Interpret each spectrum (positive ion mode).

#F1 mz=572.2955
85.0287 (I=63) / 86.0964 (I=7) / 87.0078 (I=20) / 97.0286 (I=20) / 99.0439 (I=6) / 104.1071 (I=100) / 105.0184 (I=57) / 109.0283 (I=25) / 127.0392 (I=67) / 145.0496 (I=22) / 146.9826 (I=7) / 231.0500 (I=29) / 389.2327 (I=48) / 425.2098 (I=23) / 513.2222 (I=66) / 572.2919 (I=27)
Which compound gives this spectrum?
Ion formula C26H48NNaO9P+; adduct and structure open. Class: Glycerophospholipids. This ion alone may not settle the call. RT 3.5 min.
Peaks: 572.2919 C26H48NNaO9P+ precursor; 513.2222 C23H39NaO9P+; 389.2327 C23H33O5+; 146.9826 C2H5NaO4P+; 145.0496 C6H9O4+; 127.0392 C6H7O3+; 109.0283 C6H5O2+; 105.0184 C3H5O4+; 104.1071 C5H14NO+; 99.0439 C5H7O2+; 97.0286 C5H5O2+; 87.0078 C3H3O3+; 86.0964 C5H12N+; 85.0287 C4H5O2+

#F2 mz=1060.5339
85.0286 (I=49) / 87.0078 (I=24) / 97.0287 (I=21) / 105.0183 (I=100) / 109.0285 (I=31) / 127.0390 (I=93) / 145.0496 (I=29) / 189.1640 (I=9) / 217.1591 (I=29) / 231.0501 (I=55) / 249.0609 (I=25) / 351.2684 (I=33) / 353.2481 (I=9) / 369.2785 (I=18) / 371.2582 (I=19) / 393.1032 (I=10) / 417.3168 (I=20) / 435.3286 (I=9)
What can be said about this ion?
Likely formula C51H78O22 ([M+NH4]+, ion C51H82NO22+). RT 3.6 min.
Peaks: 417.3168 C30H41O+; 393.1032 C15H21O12+; 371.2582 C24H35O3+; 369.2785 C25H37O2+; 353.2481 C24H33O2+; 351.2684 C25H35O+; 249.0609 C9H13O8+; 231.0501 C9H11O7+; 217.1591 C15H21O+; 189.1640 C14H21+; 145.0496 C6H9O4+; 127.0390 C6H7O3+; 109.0285 C6H5O2+; 105.0183 C3H5O4+; 97.0287 C5H5O2+; 87.0078 C3H3O3+; 85.0286 C4H5O2+

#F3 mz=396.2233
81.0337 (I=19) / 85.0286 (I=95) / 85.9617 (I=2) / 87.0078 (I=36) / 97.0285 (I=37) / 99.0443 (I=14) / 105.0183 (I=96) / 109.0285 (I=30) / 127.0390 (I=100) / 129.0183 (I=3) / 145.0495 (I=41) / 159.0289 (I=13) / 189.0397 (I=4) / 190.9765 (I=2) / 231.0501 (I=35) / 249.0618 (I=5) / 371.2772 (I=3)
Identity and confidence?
Likely formula C17H30O9 ([M+NH4]+, ion C17H34NO9+). Class: Fatty Acyls. RT 3.6 min.
Chance of each structure for C17H30O9 [M+NH4]+: CCCCCCCCOC1OC(COC(=O)CC(=O)O)C(O)C(O)C1O (in silico): 17%; none of these: 83%
Peaks: 189.0397 C7H9O6+; 159.0289 C6H7O5+; 145.0495 C6H9O4+; 127.0390 C6H7O3+; 109.0285 C6H5O2+; 105.0183 C3H5O4+; 99.0443 C5H7O2+; 97.0285 C5H5O2+; 87.0078 C3H3O3+; 85.0286 C4H5O2+; 81.0337 C5H5O+

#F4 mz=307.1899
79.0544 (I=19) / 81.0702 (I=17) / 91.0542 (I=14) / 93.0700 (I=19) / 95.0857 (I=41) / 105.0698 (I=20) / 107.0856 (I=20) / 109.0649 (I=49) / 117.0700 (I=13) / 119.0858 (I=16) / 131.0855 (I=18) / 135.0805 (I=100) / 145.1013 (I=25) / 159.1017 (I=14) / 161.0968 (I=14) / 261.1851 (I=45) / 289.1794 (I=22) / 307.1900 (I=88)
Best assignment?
Ion formula C18H27O4+; adduct and structure open. RT 3.6 min.
Peaks: 307.1900 C18H27O4+ precursor; 289.1794 C18H25O3+; 261.1851 C17H25O2+; 161.0968 C11H13O+; 159.1017 C8H15O3+; 145.1013 C11H13+; 135.0805 C9H11O+; 131.0855 C10H11+; 119.0858 C9H11+; 117.0700 C9H9+; 109.0649 C7H9O+; 107.0856 C8H11+; 105.0698 C8H9+; 95.0857 C7H11+; 93.0700 C7H9+; 91.0542 C7H7+; 81.0702 C6H9+; 79.0544 C6H7+

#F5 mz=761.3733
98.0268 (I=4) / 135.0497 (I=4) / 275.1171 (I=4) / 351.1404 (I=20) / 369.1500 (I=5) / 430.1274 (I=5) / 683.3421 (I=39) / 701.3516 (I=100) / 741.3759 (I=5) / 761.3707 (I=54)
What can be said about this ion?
Likely formula C38H58O14 ([M+Na]+, ion C38H58NaO14+). Class: Steroids and steroid derivatives. RT 3.6 min.
Chance of each structure for C38H58O14 [M+Na]+: CC(=O)OC(C)(C)C=CC(=O)C(C)(O)C1C(O)CC2(C)C3C(O)C=C4C(CC(OC5OC(CO)C(O)C(O)C5O)C(O)C4(C)C)C3(C)C(=O)CC12C (in silico): 10%; none of these: 90%
Peaks: 761.3707 C38H58NaO14+ precursor; 701.3516 C36H54NaO12+; 369.1500 C25H21O3+; 351.1404 C16H24NaO7+

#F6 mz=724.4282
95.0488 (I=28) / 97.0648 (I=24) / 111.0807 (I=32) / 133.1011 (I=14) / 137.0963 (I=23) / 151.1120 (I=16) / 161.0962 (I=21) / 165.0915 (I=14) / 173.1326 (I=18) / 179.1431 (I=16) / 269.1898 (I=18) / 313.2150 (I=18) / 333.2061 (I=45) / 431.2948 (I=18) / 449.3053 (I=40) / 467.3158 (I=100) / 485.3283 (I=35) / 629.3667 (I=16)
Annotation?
Likely formula C38H58O12 ([M+NH4]+, ion C38H62NO12+). Class: Steroids and steroid derivatives. RT 3.6 min.
Chance of each structure for C38H58O12 [M+NH4]+: CC(=O)OC(C)(C)C=CC(=O)C(C)(O)C1CCC2(C)C3CC=C4C(CC(OC5OC(CO)C(O)C(O)C5O)C(O)C4(C)C)C3(C)C(=O)CC12C: 7%; CC(=O)OC(C)(C)C=CC(=O)C(C)(O)C1C(O)CC2(C)C3CC=C4C(CC(OC5OC(CO)C(O)C(O)C5O)C(=O)C4(C)C)C3(C)CCC12C (in silico): 4%; CC(=O)OC(C)(C)C=CC(=O)C(C)(O)C1C(O)CC2(C)C3CC=C4C(CCC(OC5OC(CO)C(O)C(O)C5O)C4(C)C)C3(C)C(=O)CC12C (in silico): 3%; none of these: 86%
Peaks: 629.3667 C36H53O9+; 485.3283 C30H45O5+; 467.3158 C30H43O4+; 333.2061 C20H29O4+; 313.2150 C21H29O2+; 269.1898 C19H25O+; 179.1431 C12H19O+; 173.1326 C13H17+; 165.0915 C10H13O2+; 161.0962 C11H13O+; 151.1120 C10H15O+; 137.0963 C9H13O+; 133.1011 C10H13+; 111.0807 C7H11O+; 97.0648 C6H9O+; 95.0488 C6H7O+

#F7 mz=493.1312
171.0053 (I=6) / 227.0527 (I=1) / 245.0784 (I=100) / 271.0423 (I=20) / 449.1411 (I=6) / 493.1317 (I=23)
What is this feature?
Likely formula C21H26O12 ([M+Na]+, ion C21H26NaO12+). RT 3.4 min.
Chance of each structure for C21H26O12 [M+Na]+: CCCCOC(=O)c1ccccc1C(=O)OC1OC(COC(=O)CC(=O)O)C(O)C(O)C1O (in silico): 14%; none of these: 86%
Peaks: 493.1317 C21H26NaO12+ precursor; 449.1411 C20H26NaO10+; 271.0423 C9H12NaO8+; 245.0784 C12H14NaO4+

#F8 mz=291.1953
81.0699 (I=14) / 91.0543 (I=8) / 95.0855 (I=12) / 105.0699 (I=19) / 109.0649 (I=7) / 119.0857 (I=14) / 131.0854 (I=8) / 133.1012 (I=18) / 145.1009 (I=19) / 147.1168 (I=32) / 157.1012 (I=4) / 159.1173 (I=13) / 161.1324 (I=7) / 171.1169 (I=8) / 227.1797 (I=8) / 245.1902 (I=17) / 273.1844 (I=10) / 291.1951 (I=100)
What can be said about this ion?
Level 3: related to the [M+H-H2O]+ ion of a known compound, C=C1CCC2C(C)(C(=O)O)CCCC2(C)C1CCC(=CCO)CO, with -C2H4 (-28.0313 Da). That gives C18H27O3+. The formula is firmer than the structure. RT 3.4 min.
Peaks: 291.1951 C18H27O3+ precursor; 273.1844 C18H25O2+; 245.1902 C17H25O+; 227.1797 C17H23+; 171.1169 C13H15+; 161.1324 C12H17+; 159.1173 C12H15+; 157.1012 C12H13+; 147.1168 C11H15+; 145.1009 C11H13+; 133.1012 C10H13+; 131.0854 C10H11+; 119.0857 C9H11+; 105.0699 C8H9+; 95.0855 C7H11+; 91.0543 C7H7+; 81.0699 C6H9+

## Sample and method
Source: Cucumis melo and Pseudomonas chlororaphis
MS platform: Q Exactive
Preparation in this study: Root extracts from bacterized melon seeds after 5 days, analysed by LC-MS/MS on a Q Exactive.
Sample metadata: setting: root position: mitad; material: seed root; time: 5 days
Project: Bacterized roots 3
Repository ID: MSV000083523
